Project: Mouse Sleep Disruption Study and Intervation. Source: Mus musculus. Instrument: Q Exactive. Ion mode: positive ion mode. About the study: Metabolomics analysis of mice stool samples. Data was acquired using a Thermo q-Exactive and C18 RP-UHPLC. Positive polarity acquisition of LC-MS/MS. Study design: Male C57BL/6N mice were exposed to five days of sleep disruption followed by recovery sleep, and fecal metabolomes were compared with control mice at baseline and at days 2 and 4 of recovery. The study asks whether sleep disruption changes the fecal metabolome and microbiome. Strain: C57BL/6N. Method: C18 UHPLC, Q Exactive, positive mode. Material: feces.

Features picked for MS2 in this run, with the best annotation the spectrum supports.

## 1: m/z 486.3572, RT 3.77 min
81.070|122 "C6H9+"
86.097|174 "C5H12N+"
95.086|253 "C7H11+"
107.085|165 "C8H11+"
109.101|130 "C8H13+"
119.086|158 "C9H11+"
121.101|167 "C9H13+"
133.101|179 "C10H13+"
145.101|138 "C11H13+"
147.117|133 "C11H15+"
159.117|178 "C12H15+"
161.133|136 "C12H17+"
173.133|198 "C13H17+"
175.148|142 "C13H19+"
187.149|132 "C14H19+"
201.164|115 "C15H21+"
353.249|133
486.360|999 "C30H48NO4+ (precursor)"
Interpretation: Level 3: related to the [M+H-2H2O]+ ion of Ile-CDCA, CCC(C)C(NC(=O)CCC(C)C1CCC2C3C(O)CC4CC(O)CCC4(C)C3CCC12C)C(=O)O, with +O (+15.9949 Da). Ion formula C30H48NO4+. The formula is firmer than the structure.

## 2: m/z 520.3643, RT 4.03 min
81.070|486 "C6H9+"
95.086|667 "C7H11+"
107.086|526 "C8H11+"
109.065|999 "C7H9O+"
121.101|561 "C9H13+"
133.101|421 "C10H13+"
145.101|515 "C11H13+"
147.117|458 "C11H15+"
159.117|661 "C12H15+"
161.133|596 "C12H17+"
173.133|638 "C13H17+"
175.148|520 "C13H19+"
187.148|464 "C14H19+"
189.163|477 "C14H21+"
201.164|461 "C15H21+"
207.175|564 "C14H23O+"
467.316|606 "C30H43O4+"
485.325|415 "C30H45O5+"
Interpretation: C30H50NO6+; most likely C30H46O6 as [M+NH4]+. No structure assigned. Class: Prenol lipids. (p = 0.95).
Candidates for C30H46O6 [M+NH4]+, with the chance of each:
- ilexgeninA, CC1CCC2(C(=O)O)CCC3(C)C(=CCC4C5(C)CCC(O)C(C)(C(=O)O)C5CCC43C)C2C1(C)O, p=0.11
- 1-Hydroxy-2-oxopomolic acid, CC1CCC2(C(=O)O)CCC3(C)C(=CCC4C5(C)C(O)C(=O)C(O)C(C)(C)C5CCC43C)C2C1(C)O, p=0.07
- other, p=0.82

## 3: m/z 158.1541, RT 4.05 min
55.935|38
56.965|14
57.070|81 "C4H9+"
72.081|24 "C4H10N+"
97.008|33
102.091|344 "C5H12NO+"
103.095|17
106.992|52
112.076|16
112.112|20 "C7H14N+"
125.003|92
128.951|51
135.946|24
146.962|34
158.154|999 "C9H20NO+ (precursor)"
Interpretation: Ion formula C9H20NO+; adduct and structure open. (p = 1.00)

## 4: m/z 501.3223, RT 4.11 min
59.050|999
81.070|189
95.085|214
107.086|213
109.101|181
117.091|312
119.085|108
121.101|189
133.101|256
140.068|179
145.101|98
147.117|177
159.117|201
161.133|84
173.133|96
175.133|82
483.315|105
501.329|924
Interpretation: Unknown.

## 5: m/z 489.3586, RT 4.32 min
95.086|512 "C7H11+"
107.086|408 "C8H11+"
109.101|330 "C8H13+"
119.086|601 "C9H11+"
133.101|453 "C10H13+"
145.101|501 "C11H13+"
147.117|433 "C11H15+"
149.133|447 "C11H17+"
159.117|489 "C12H15+"
161.133|758 "C12H17+"
173.133|856 "C13H17+"
175.148|999 "C13H19+"
187.149|850 "C14H19+"
191.143|933 "C13H19O+"
193.159|397 "C13H21O+"
201.165|330 "C15H21+"
233.154|376 "C15H21O2+"
407.294|326 "C28H39O2+"
Interpretation: C30H49O5+; most likely C30H48O5 as [M+H]+. No structure assigned. Class: Prenol lipids. (p = 0.93)

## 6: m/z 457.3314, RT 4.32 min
95.086|717 "C7H11+"
107.086|426 "C8H11+"
109.101|368 "C8H13+"
119.086|494 "C9H11+"
133.101|432 "C10H13+"
145.101|400 "C11H13+"
147.117|502 "C11H15+"
159.117|407 "C12H15+"
161.133|545 "C12H17+"
163.149|444 "C12H19+"
173.133|589 "C13H17+"
175.148|533 "C13H19+"
187.148|999 "C14H19+"
189.164|540 "C14H21+"
201.164|479 "C15H21+"
227.180|579
233.154|629 "C15H21O2+"
439.321|409 "C29H43O3+"
Interpretation: Level 3: related to the [M+H]+ ion of Platanic acid, CC(=O)C1CCC2(C(=O)O)CCC3(C)C(CCC4C5(C)CCC(O)C(C)(C)C5CCC43C)C12, with -H2 (-2.0157 Da). That gives C29H44O4 ([M+H]+). Probably two fewer hydrogens (one more ring or double bond); the site is not known. The formula is firmer than the structure.

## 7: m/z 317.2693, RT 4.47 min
55.055|369 "C4H7+"
57.070|369 "C4H9+"
67.055|332 "C5H7+"
69.070|903 "C5H9+"
81.070|580 "C6H9+"
83.086|927 "C6H11+"
95.086|691 "C7H11+"
97.101|999 "C7H13+"
107.086|296 "C8H11+"
109.102|480 "C8H13+"
111.117|528 "C8H15+"
121.101|410 "C9H13+"
133.101|345 "C10H13+"
135.117|373 "C10H15+"
149.133|317 "C11H17+"
245.227|426 "C18H29+"
263.237|506 "C18H31O+"
281.247|370 "C18H33O2+"
Interpretation: C18H37O4+; most likely C18H36O4 as [M+H]+. No structure assigned. (p = 0.97)

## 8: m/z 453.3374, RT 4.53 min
95.086|747 "C7H11+"
107.086|527 "C8H11+"
109.101|729 "C8H13+"
119.086|500 "C9H11+"
121.101|449 "C9H13+"
133.101|437 "C10H13+"
145.101|446 "C11H13+"
147.117|445 "C11H15+"
159.117|520 "C12H15+"
161.133|431 "C12H17+"
173.133|559 "C13H17+"
175.148|398 "C13H19+"
187.148|927 "C14H19+"
189.164|510 "C14H21+"
201.164|516 "C15H21+"
233.154|999 "C15H21O2+"
435.327|346 "C30H43O2+"
453.340|453 "C30H45O3+ (precursor)"
Interpretation: Ion formula C30H45O3+; adduct and structure open. (p = 1.00)
